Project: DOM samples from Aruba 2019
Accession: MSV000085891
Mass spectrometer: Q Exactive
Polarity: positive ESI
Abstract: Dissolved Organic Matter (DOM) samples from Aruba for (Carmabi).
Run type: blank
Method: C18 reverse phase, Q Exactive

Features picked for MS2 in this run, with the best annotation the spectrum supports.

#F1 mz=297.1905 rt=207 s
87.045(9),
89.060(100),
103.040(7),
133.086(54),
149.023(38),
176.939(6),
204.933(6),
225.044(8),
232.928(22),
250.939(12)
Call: Ion C13H29O7+, likely [M+H]+ of C13H28O7; structure open. Likely class: Organooxygen compounds.
Assigned peaks: m/z 133.086 C6H13O3+ | m/z 103.040 C4H7O3+ | m/z 89.060 C4H9O2+ | m/z 87.045 C4H7O2+
Structure candidates for C13H28O7 [M+H]+, most likely first: OCCCOCCOCCOCCOCCOCCO (0.14) | hexaethylene glycol monomethyl ether, COCCOCCOCCOCCOCCOCCO (0.12) | CC(CO)OCCOCCOCCOCCOCCO (in silico) (0.08) | CC(O)COCCOCCOCCOCCOCCO (0.07) | none of these (0.59)

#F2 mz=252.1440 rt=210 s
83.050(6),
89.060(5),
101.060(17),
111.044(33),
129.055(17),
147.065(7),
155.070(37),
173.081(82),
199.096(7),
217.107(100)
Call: Composition C10H22NO6+; not identified further.
Assigned peaks: m/z 217.107 C10H17O5+ (H2O + NH3 lost) | m/z 199.096 C10H15O4+ (2 H2O + NH3 lost) | m/z 173.081 C8H13O4+ (C2H9NO2 lost) | m/z 155.070 C8H11O3+ (C2H11NO3 lost) | m/z 147.065 C6H11O4+ | m/z 129.055 C6H9O3+ | m/z 111.044 C6H7O2+ | m/z 101.060 C5H9O2+ | m/z 89.060 C4H9O2+ | m/z 83.050 C5H7O+

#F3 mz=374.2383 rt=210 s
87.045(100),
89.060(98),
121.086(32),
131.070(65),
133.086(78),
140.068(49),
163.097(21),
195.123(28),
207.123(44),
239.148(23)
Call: Ion C15H36NO9+, likely [M+NH4]+ of C15H32O9; structure open. Likely class: Organooxygen compounds.
Assigned peaks: m/z 195.123 C8H19O5+ | m/z 163.097 C7H15O4+ | m/z 133.086 C6H13O3+ | m/z 131.070 C6H11O3+ | m/z 121.086 C5H13O3+ | m/z 89.060 C4H9O2+ | m/z 87.045 C4H7O2+
Structure candidates for C15H32O9 [M+NH4]+, most likely first: OCCOCCOCCOCCOCCOCCOCC(O)CO (0.16) | none of these (0.84)

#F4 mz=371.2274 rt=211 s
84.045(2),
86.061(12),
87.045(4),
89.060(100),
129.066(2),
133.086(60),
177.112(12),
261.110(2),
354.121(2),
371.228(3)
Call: [M+H]+ of C16H34O9: Octaethylene glycol, OCCOCCOCCOCCOCCOCCOCCOCCO. Likely class: Organooxygen compounds.
Assigned peaks: m/z 371.228 C16H35O9+ (precursor) | m/z 177.112 C8H17O4+ (piece *CCOCCOCCOCCO) | m/z 133.086 C6H13O3+ (piece *CCOCCOCCO) | m/z 89.060 C4H9O2+ (piece *CCOCCO) | m/z 87.045 C4H7O2+
Structure candidates for C16H34O9 [M+H]+, most likely first: Octaethylene glycol, OCCOCCOCCOCCOCCOCCOCCOCCO (0.91) | none of these (0.09)

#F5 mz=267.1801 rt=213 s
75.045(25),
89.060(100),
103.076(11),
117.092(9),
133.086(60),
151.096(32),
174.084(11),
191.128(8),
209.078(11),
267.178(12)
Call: Ion C12H27O6+, likely [M+H]+ of C12H26O6; structure open.
Assigned peaks: m/z 267.178 C12H27O6+ (precursor) | m/z 191.128 C9H19O4+ (C3H8O2 lost) | m/z 151.096 C6H15O4+ | m/z 133.086 C6H13O3+ | m/z 117.092 C6H13O2+ | m/z 103.076 C5H11O2+ | m/z 89.060 C4H9O2+ | m/z 75.045 C3H7O2+

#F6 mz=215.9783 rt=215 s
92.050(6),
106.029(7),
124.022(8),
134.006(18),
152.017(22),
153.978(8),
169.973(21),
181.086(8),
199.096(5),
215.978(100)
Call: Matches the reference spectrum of 2-Benzothiazolesulfonic acid. Formula C7H5NO3S2, ion [M+H]+, structure O=S(=O)(O)c1nc2ccccc2s1.
Assigned peaks: m/z 215.978 C7H6NO3S2+ (precursor) | m/z 169.973 C6H4NOS2+ (CH2O2 lost) | m/z 153.978 C6H4NS2+ (CH2O3 lost) | m/z 152.017 C7H6NOS+ (O2S lost) | m/z 134.006 C7H4NS+ (piece *c1nc2ccccc2s1) | m/z 124.022 C6H6NS+ (CO3S lost) | m/z 106.029 C6H4NO+ | m/z 92.050 C6H6N+

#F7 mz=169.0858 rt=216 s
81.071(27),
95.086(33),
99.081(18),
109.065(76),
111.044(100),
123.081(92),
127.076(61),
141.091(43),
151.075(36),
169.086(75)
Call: Ion C9H13O3+, likely [M+H]+ of C9H12O3; structure open.
Assigned peaks: m/z 169.086 C9H13O3+ (precursor) | m/z 151.075 C9H11O2+ (H2O lost) | m/z 141.091 C8H13O2+ (CO lost) | m/z 127.076 C7H11O2+ (C2H2O lost) | m/z 123.081 C8H11O+ (CH2O2 lost) | m/z 111.044 C6H7O2+ (C3H6O lost) | m/z 109.065 C7H9O+ (C2H4O2 lost) | m/z 99.081 C6H11O+ (C3H2O2 lost) | m/z 95.086 C7H11+ (C2H2O3 lost) | m/z 81.071 C6H9+ (C3H4O3 lost)
Structure candidates for C9H12O3 [M+H]+, most likely first: 3-methyl-2-(3-oxobutyl)-2H-furan-5-one, CC(=O)CCC1OC(=O)C=C1C (0.11) | 3,5-dimethyl-5-(2-oxopropyl)furan-2-one, CC(=O)CC1(C)C=C(C)C(=O)O1 (0.04) | 8-oxaspiro[4.5]decane-7,9-dione, O=C1CC2(CCCC2)CC(=O)O1 (0.03) | none of these (0.82)

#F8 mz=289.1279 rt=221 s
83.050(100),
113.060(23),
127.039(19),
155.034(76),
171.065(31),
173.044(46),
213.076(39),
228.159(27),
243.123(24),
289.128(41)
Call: Composition C13H21O7+; not identified further.
Assigned peaks: m/z 289.128 C13H21O7+ (precursor) | m/z 243.123 C12H19O5+ (CH2O2 lost) | m/z 213.076 C10H13O5+ (C3H8O2 lost) | m/z 173.044 C7H9O5+ | m/z 171.065 C8H11O4+ | m/z 155.034 C7H7O4+ | m/z 127.039 C6H7O3+ | m/z 113.060 C6H9O2+ | m/z 83.050 C5H7O+

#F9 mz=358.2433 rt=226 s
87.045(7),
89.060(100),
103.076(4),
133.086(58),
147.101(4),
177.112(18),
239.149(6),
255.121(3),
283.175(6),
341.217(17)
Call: Ion C15H36NO8+, likely [M+NH4]+ of C15H32O8; structure open. Likely class: Organooxygen compounds.
Assigned peaks: m/z 341.217 C15H33O8+ (NH3 lost) | m/z 283.175 C12H27O7+ (C3H9NO lost) | m/z 239.149 C10H23O6+ | m/z 177.112 C8H17O4+ | m/z 147.101 C7H15O3+ | m/z 133.086 C6H13O3+ | m/z 89.060 C4H9O2+ | m/z 87.045 C4H7O2+
Structure candidates for C15H32O8 [M+NH4]+, most likely first: COCCOCCOCCOCCOCCOCCOCCO (0.30) | OCCCOCCOCCOCCOCCOCCOCCO (0.19) | CC(O)COCCOCCOCCOCCOCCOCCO (0.17) | CC(CO)OCCOCCOCCOCCOCCOCCO (in silico) (0.03) | none of these (0.31)

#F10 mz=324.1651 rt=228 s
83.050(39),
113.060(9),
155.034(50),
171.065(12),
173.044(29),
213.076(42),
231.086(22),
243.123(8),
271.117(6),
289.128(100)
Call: Ion C13H26NO8+, likely [M+NH4]+ of C13H22O8; structure open.
Assigned peaks: m/z 289.128 C13H21O7+ (H2O + NH3 lost) | m/z 271.117 C13H19O6+ (2 H2O + NH3 lost) | m/z 243.123 C12H19O5+ (CH7NO3 lost) | m/z 231.086 C10H15O6+ (C3H11NO2 lost) | m/z 213.076 C10H13O5+ | m/z 173.044 C7H9O5+ | m/z 171.065 C8H11O4+ | m/z 155.034 C7H7O4+ | m/z 113.060 C6H9O2+ | m/z 83.050 C5H7O+

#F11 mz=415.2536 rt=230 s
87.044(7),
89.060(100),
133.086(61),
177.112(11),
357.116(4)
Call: Composition C18H39O10+; not identified further. Likely class: Organooxygen compounds.
Assigned peaks: m/z 177.112 C8H17O4+ | m/z 133.086 C6H13O3+ | m/z 89.060 C4H9O2+ | m/z 87.044 C4H7O2+

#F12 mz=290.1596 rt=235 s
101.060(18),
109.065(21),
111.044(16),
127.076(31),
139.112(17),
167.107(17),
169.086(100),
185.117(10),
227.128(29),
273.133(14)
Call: Composition C13H24NO6+; not identified further.
Assigned peaks: m/z 273.133 C13H21O6+ (NH3 lost) | m/z 227.128 C12H19O4+ (CH5NO2 lost) | m/z 185.117 C10H17O3+ | m/z 169.086 C9H13O3+ | m/z 167.107 C10H15O2+ | m/z 139.112 C9H15O+ | m/z 127.076 C7H11O2+ | m/z 111.044 C6H7O2+ | m/z 109.065 C7H9O+ | m/z 101.060 C5H9O2+

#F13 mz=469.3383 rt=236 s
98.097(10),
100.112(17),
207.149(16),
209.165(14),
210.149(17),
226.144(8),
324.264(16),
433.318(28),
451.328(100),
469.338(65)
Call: Ion C24H45N4O5+, likely [M+H]+ of C24H44N4O5; structure open.
Assigned peaks: m/z 469.338 C24H45N4O5+ (precursor) | m/z 451.328 C24H43N4O4+ (H2O lost) | m/z 433.318 C24H41N4O3+ (2 H2O lost) | m/z 324.264 C18H34N3O2+ | m/z 226.144 C12H20NO3+ | m/z 210.149 C12H20NO2+ | m/z 209.165 C12H21N2O+ | m/z 207.149 C12H19N2O+ | m/z 100.112 C6H14N+ | m/z 98.097 C6H12N+

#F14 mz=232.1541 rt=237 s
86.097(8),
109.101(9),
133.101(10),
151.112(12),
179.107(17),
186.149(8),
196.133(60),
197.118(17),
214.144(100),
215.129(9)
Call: Composition C11H22NO4+; not identified further.
Assigned peaks: m/z 215.129 C11H19O4+ (NH3 lost) | m/z 214.144 C11H20NO3+ (H2O lost) | m/z 197.118 C11H17O3+ (H2O + NH3 lost) | m/z 196.133 C11H18NO2+ (2 H2O lost) | m/z 186.149 C10H20NO2+ (CH2O2 lost) | m/z 179.107 C11H15O2+ (2 H2O + NH3 lost) | m/z 151.112 C10H15O+ (CH7NO3 lost) | m/z 133.101 C10H13+ (CH9NO4 lost) | m/z 109.101 C8H13+ | m/z 86.097 C5H12N+

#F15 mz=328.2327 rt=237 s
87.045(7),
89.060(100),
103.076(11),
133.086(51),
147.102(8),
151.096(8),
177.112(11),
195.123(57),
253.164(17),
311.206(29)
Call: Ion C14H34NO7+, likely [M+NH4]+ of C14H30O7; structure open. Likely class: Organooxygen compounds.
Assigned peaks: m/z 311.206 C14H31O7+ (NH3 lost) | m/z 253.164 C11H25O6+ (C3H9NO lost) | m/z 195.123 C8H19O5+ | m/z 177.112 C8H17O4+ | m/z 151.096 C6H15O4+ | m/z 147.102 C7H15O3+ | m/z 133.086 C6H13O3+ | m/z 103.076 C5H11O2+ | m/z 89.060 C4H9O2+ | m/z 87.045 C4H7O2+
Structure candidates for C14H30O7 [M+NH4]+, most likely first: OCCCOCCOCCOCCOCCOCCCO (0.10) | OCCCOCCCOCCOCCOCCOCCO (in silico) (0.05) | CC(O)COC(C)COCCOCCOCCOCCO (in silico) (0.04) | none of these (0.81)

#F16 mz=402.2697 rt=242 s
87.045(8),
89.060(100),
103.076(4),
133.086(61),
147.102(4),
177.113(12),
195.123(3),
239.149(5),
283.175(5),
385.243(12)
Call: Ion C17H40NO9+, likely [M+NH4]+ of C17H36O9; structure open. Likely class: Organooxygen compounds.
Assigned peaks: m/z 385.243 C17H37O9+ (NH3 lost) | m/z 283.175 C12H27O7+ | m/z 239.149 C10H23O6+ | m/z 177.113 C8H17O4+ | m/z 133.086 C6H13O3+ | m/z 103.076 C5H11O2+ | m/z 89.060 C4H9O2+ | m/z 87.045 C4H7O2+
Structure candidates for C17H36O9 [M+NH4]+, most likely first: COCCOCCOCCOCCOCCOCCOCCOCCO (0.23) | OCCOCCOCCOCCCOCCOCCOCCOCCO (in silico) (0.06) | OCCOCCOCCCOCCOCCOCCOCCOCCO (in silico) (0.03) | none of these (0.68)

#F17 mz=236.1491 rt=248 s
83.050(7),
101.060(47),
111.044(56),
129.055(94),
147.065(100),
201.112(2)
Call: Composition C10H22NO5+; not identified further.
Assigned peaks: m/z 147.065 C6H11O4+ (C4H11NO lost) | m/z 129.055 C6H9O3+ | m/z 111.044 C6H7O2+ | m/z 101.060 C5H9O2+ | m/z 83.050 C5H7O+

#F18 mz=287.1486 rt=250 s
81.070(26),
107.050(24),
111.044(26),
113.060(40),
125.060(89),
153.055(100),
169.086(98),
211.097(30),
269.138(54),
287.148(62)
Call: Composition C14H23O6+; not identified further. May be an in-source fragment.
Assigned peaks: m/z 287.148 C14H23O6+ (precursor) | m/z 269.138 C14H21O5+ (H2O lost) | m/z 211.097 C11H15O4+ (C3H8O2 lost) | m/z 169.086 C9H13O3+ | m/z 153.055 C8H9O3+ | m/z 125.060 C7H9O2+ | m/z 113.060 C6H9O2+ | m/z 111.044 C6H7O2+ | m/z 107.050 C7H7O+ | m/z 81.070 C6H9+

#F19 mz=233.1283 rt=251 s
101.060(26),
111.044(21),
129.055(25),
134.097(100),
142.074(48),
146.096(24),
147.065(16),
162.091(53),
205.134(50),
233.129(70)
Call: Ion C13H17N2O2+, likely [M+H]+ of C13H16N2O2; structure open. Likely class: Carboxylic acids and derivatives.
Assigned peaks: m/z 233.129 C13H17N2O2+ (precursor) | m/z 205.134 C12H17N2O+ (CO lost) | m/z 162.091 C10H12NO+ (C3H5NO lost) | m/z 146.096 C10H12N+ (C3H5NO2 lost) | m/z 134.097 C9H12N+ (C4H5NO2 lost) | m/z 111.044 C6H7O2+ | m/z 101.060 C5H9O2+
Structure candidates for C13H16N2O2 [M+H]+, most likely first: 6-benzyl-1,3-dimethylpiperazine-2,5-dione, CC1NC(=O)C(Cc2ccccc2)N(C)C1=O (0.38) | 3-benzyl-1,6-dimethylpiperazine-2,5-dione, CC1C(=O)NC(Cc2ccccc2)C(=O)N1C (0.04) | none of these (0.58)

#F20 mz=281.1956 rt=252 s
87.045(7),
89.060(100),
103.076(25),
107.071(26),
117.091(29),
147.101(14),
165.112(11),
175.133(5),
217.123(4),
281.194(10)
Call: Ion C13H29O6+, likely [M+H]+ of C13H28O6; structure open. Likely class: Organooxygen compounds.
Assigned peaks: m/z 281.194 C13H29O6+ (precursor) | m/z 175.133 C9H19O3+ | m/z 165.112 C7H17O4+ | m/z 147.101 C7H15O3+ | m/z 117.091 C6H13O2+ | m/z 107.071 C4H11O3+ | m/z 103.076 C5H11O2+ | m/z 89.060 C4H9O2+ | m/z 87.045 C4H7O2+

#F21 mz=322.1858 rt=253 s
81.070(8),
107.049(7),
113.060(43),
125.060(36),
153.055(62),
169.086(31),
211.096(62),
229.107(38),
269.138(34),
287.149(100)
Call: Ion C14H28NO7+, likely [M+NH4]+ of C14H24O7; structure open.
Assigned peaks: m/z 287.149 C14H23O6+ (H2O + NH3 lost) | m/z 269.138 C14H21O5+ (2 H2O + NH3 lost) | m/z 229.107 C11H17O5+ (C3H11NO2 lost) | m/z 211.096 C11H15O4+ | m/z 169.086 C9H13O3+ | m/z 153.055 C8H9O3+ | m/z 125.060 C7H9O2+ | m/z 113.060 C6H9O2+ | m/z 107.049 C7H7O+ | m/z 81.070 C6H9+

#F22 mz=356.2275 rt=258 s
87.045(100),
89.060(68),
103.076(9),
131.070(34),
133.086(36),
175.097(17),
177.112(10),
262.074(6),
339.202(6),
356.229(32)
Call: Ion C15H34NO8+, likely [M+NH4]+ of C15H30O8; structure open.
Assigned peaks: m/z 356.229 C15H34NO8+ (precursor) | m/z 339.202 C15H31O8+ (NH3 lost) | m/z 177.112 C8H17O4+ | m/z 175.097 C8H15O4+ | m/z 133.086 C6H13O3+ | m/z 131.070 C6H11O3+ | m/z 103.076 C5H11O2+ | m/z 89.060 C4H9O2+ | m/z 87.045 C4H7O2+
Structure candidates for C15H30O8 [M+NH4]+, most likely first: COCCOCCOCCOCCOCCOCCC(=O)OC (0.40) | COCCOCCOCCOCCOCCOCCOCC=O (0.04) | none of these (0.56)

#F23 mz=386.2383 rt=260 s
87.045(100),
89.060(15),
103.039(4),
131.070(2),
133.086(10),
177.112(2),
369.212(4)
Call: Ion C16H36NO9+, likely [M+NH4]+ of C16H32O9; structure open.
Assigned peaks: m/z 133.086 C6H13O3+ | m/z 89.060 C4H9O2+ | m/z 87.045 C4H7O2+
Structure candidates for C16H32O9 [M+NH4]+, most likely first: CC(=O)OCCOCCOCCOCCOCCOCCOCCO (in silico) (0.07) | COC(=O)CCOCCOCCOCCOCCOCCOCCO (0.03) | none of these (0.90)

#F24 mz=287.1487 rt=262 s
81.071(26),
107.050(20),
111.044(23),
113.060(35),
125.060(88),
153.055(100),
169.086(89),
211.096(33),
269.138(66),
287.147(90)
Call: No confident match or formula.

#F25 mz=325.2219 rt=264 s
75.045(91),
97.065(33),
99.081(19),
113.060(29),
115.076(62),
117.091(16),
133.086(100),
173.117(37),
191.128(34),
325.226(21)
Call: Ion C15H33O7+, likely [M+H]+ of C15H32O7; structure open.
Assigned peaks: m/z 325.226 C15H33O7+ (precursor) | m/z 191.128 C9H19O4+ | m/z 173.117 C9H17O3+ | m/z 133.086 C6H13O3+ | m/z 117.091 C6H13O2+ | m/z 115.076 C6H11O2+ | m/z 113.060 C6H9O2+ | m/z 99.081 C6H11O+ | m/z 97.065 C6H9O+ | m/z 75.045 C3H7O2+
Structure candidates for C15H32O7 [M+H]+, most likely first: CC(O)COCC(COCC(C)OCC(C)O)OCC(C)O (0.12) | CC(O)COC(C)COCC(O)COC(C)COC(C)CO (0.05) | none of these (0.83)

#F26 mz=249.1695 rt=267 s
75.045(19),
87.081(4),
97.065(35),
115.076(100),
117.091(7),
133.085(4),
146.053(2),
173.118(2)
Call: Ion C12H25O5+, likely [M+H]+ of C12H24O5; structure open.
Assigned peaks: m/z 117.091 C6H13O2+ | m/z 115.076 C6H11O2+ | m/z 97.065 C6H9O+ | m/z 75.045 C3H7O2+

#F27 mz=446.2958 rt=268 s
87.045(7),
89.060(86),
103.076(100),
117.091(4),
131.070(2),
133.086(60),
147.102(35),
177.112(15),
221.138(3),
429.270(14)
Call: Ion C19H44NO10+, likely [M+NH4]+ of C19H40O10; structure open. Likely class: Organooxygen compounds.
Assigned peaks: m/z 429.270 C19H41O10+ (NH3 lost) | m/z 177.112 C8H17O4+ | m/z 147.102 C7H15O3+ | m/z 133.086 C6H13O3+ | m/z 103.076 C5H11O2+ | m/z 89.060 C4H9O2+ | m/z 87.045 C4H7O2+
Structure candidates for C19H40O10 [M+NH4]+, most likely first: nonaethylene glycol monomethyl ether, COCCOCCOCCOCCOCCOCCOCCOCCOCCO (0.50) | none of these (0.50)

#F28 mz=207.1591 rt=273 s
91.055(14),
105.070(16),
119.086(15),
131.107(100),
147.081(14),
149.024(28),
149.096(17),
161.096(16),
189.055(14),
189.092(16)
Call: Ion C10H23O4+, likely [M+H]+ of C10H22O4; structure open. Likely class: Organooxygen compounds.
Assigned peaks: m/z 131.107 C7H15O2+ (C3H8O2 lost) | m/z 119.086 C9H11+ (CH12O4 lost) | m/z 105.070 C8H9+ | m/z 91.055 C7H7+

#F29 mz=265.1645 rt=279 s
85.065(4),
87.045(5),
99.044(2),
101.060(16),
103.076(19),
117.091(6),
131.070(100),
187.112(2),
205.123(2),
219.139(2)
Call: Ion C12H25O6+, likely [M+H]+ of C12H24O6; structure open.
Assigned peaks: m/z 131.070 C6H11O3+ | m/z 117.091 C6H13O2+ | m/z 103.076 C5H11O2+ | m/z 101.060 C5H9O2+ | m/z 87.045 C4H7O2+
Structure candidates for C12H24O6 [M+H]+, most likely first: CC(O)COC(C)COC(C)COC(C)C(=O)O (in silico) (0.15) | 2-[2-(2-hydroxypropoxy)propoxy]propyl 2-hydroxypropanoate, CC(O)COC(C)COC(C)COC(=O)C(C)O (0.05) | 18-Crown-6, C1COCCOCCOCCOCCOCCO1 (0.03) | none of these (0.77)

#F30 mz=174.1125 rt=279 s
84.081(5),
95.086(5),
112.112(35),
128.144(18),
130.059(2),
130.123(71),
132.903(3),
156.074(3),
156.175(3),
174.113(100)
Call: Composition C8H16NO3+; not identified further. May be an in-source fragment.
Assigned peaks: m/z 174.113 C8H16NO3+ (precursor) | m/z 130.123 C7H16NO+ (CO2 lost) | m/z 112.112 C7H14N+ (CH2O3 lost) | m/z 95.086 C7H11+ (CH5NO3 lost) | m/z 84.081 C5H10N+ (C3H6O3 lost)

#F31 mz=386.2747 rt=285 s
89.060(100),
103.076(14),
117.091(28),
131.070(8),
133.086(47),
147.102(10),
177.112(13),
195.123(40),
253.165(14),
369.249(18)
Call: Ion C17H40NO8+, likely [M+NH4]+ of C17H36O8; structure open. Likely class: Organooxygen compounds.
Assigned peaks: m/z 369.249 C17H37O8+ (NH3 lost) | m/z 253.165 C11H25O6+ | m/z 195.123 C8H19O5+ | m/z 177.112 C8H17O4+ | m/z 147.102 C7H15O3+ | m/z 133.086 C6H13O3+ | m/z 131.070 C6H11O3+ | m/z 117.091 C6H13O2+ | m/z 103.076 C5H11O2+ | m/z 89.060 C4H9O2+
Structure candidates for C17H36O8 [M+NH4]+, most likely first: CC(CO)OCC(C)OCC(C)OCCOCCOCCOCCO (in silico) (0.16) | none of these (0.84)

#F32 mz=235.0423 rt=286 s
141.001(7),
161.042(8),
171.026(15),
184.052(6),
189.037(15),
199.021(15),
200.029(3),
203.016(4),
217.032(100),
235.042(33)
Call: Ion C12H11O3S+, likely [M+H]+ of C12H10O3S; structure open.
Assigned peaks: m/z 235.042 C12H11O3S+ (precursor) | m/z 217.032 C12H9O2S+ (H2O lost) | m/z 199.021 C12H7OS+ (2 H2O lost) | m/z 189.037 C11H9OS+ (CH2O2 lost) | m/z 171.026 C11H7S+ (CH2O2 + H2O lost) | m/z 161.042 C10H9S+ (C2H2O3 lost) | m/z 141.001 C6H5O2S+ (C6H6O lost)

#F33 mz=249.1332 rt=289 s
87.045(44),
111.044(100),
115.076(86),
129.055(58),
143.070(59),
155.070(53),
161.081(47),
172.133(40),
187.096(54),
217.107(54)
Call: Ion C11H21O6+, likely [M+H]+ of C11H20O6; structure open.
Assigned peaks: m/z 217.107 C10H17O5+ (CH4O lost) | m/z 187.096 C9H15O4+ (C2H6O2 lost) | m/z 161.081 C7H13O4+ (C4H8O2 lost) | m/z 155.070 C8H11O3+ (C3H10O3 lost) | m/z 143.070 C7H11O3+ | m/z 129.055 C6H9O3+ | m/z 115.076 C6H11O2+ | m/z 111.044 C6H7O2+ | m/z 87.045 C4H7O2+
Structure candidates for C11H20O6 [M+H]+, most likely first: 6-O-[2-(2-hydroxyethoxy)ethyl] 1-O-methyl hexanedioate, COC(=O)CCCCC(=O)OCCOCCO (in silico) (0.13) | O=C(O)CCCCCC(=O)OCCOCCO (in silico) (0.04) | none of these (0.83)

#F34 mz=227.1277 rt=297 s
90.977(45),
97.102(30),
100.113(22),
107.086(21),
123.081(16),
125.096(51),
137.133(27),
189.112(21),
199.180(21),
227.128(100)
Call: Ion C12H19O4+, likely [M+H]+ of C12H18O4; structure open.
Assigned peaks: m/z 227.128 C12H19O4+ (precursor) | m/z 189.112 C9H17O4+ (C3H2 lost) | m/z 137.133 C10H17+ (C2H2O4 lost) | m/z 125.096 C8H13O+ | m/z 123.081 C8H11O+ | m/z 107.086 C8H11+ | m/z 97.102 C7H13+
Structure candidates for C12H18O4 [M+H]+, most likely first: C#CCOC(=O)CCCCCCCC(=O)O (in silico) (0.12) | none of these (0.88)

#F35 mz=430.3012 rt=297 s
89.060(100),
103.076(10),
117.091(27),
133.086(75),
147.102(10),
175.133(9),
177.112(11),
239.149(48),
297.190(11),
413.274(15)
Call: Ion C19H44NO9+, likely [M+NH4]+ of C19H40O9; structure open. Likely class: Organooxygen compounds.
Assigned peaks: m/z 413.274 C19H41O9+ (NH3 lost) | m/z 239.149 C10H23O6+ | m/z 177.112 C8H17O4+ | m/z 175.133 C9H19O3+ | m/z 147.102 C7H15O3+ | m/z 133.086 C6H13O3+ | m/z 117.091 C6H13O2+ | m/z 103.076 C5H11O2+ | m/z 89.060 C4H9O2+

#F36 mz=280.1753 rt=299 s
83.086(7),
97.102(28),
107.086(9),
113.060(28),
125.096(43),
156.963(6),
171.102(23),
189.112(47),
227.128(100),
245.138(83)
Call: Ion C12H26NO6+, likely [M+NH4]+ of C12H22O6; structure open.
Assigned peaks: m/z 245.138 C12H21O5+ (H2O + NH3 lost) | m/z 227.128 C12H19O4+ (2 H2O + NH3 lost) | m/z 189.112 C9H17O4+ (C3H9NO2 lost) | m/z 171.102 C9H15O3+ | m/z 125.096 C8H13O+ | m/z 113.060 C6H9O2+ | m/z 107.086 C8H11+ | m/z 97.102 C7H13+ | m/z 83.086 C6H11+

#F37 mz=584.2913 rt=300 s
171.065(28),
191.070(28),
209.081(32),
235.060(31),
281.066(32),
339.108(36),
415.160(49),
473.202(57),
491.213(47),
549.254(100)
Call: Ion C25H46NO14+, likely [M+NH4]+ of C25H42O14; structure open.
Assigned peaks: m/z 549.254 C25H41O13+ (H2O + NH3 lost) | m/z 491.213 C22H35O12+ (C3H11NO2 lost) | m/z 473.202 C22H33O11+ | m/z 281.066 C13H13O7+ | m/z 235.060 C12H11O5+ | m/z 209.081 C11H13O4+ | m/z 191.070 C11H11O3+ | m/z 171.065 C8H11O4+

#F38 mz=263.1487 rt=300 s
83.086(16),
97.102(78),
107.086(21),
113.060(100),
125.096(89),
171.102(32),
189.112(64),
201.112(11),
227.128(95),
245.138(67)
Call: Ion C12H23O6+, likely [M+H]+ of C12H22O6; structure open.
Assigned peaks: m/z 245.138 C12H21O5+ (H2O lost) | m/z 227.128 C12H19O4+ (2 H2O lost) | m/z 201.112 C10H17O4+ (C2H6O2 lost) | m/z 189.112 C9H17O4+ (C3H6O2 lost) | m/z 171.102 C9H15O3+ (C3H8O3 lost) | m/z 125.096 C8H13O+ | m/z 113.060 C6H9O2+ | m/z 107.086 C8H11+ | m/z 97.102 C7H13+ | m/z 83.086 C6H11+
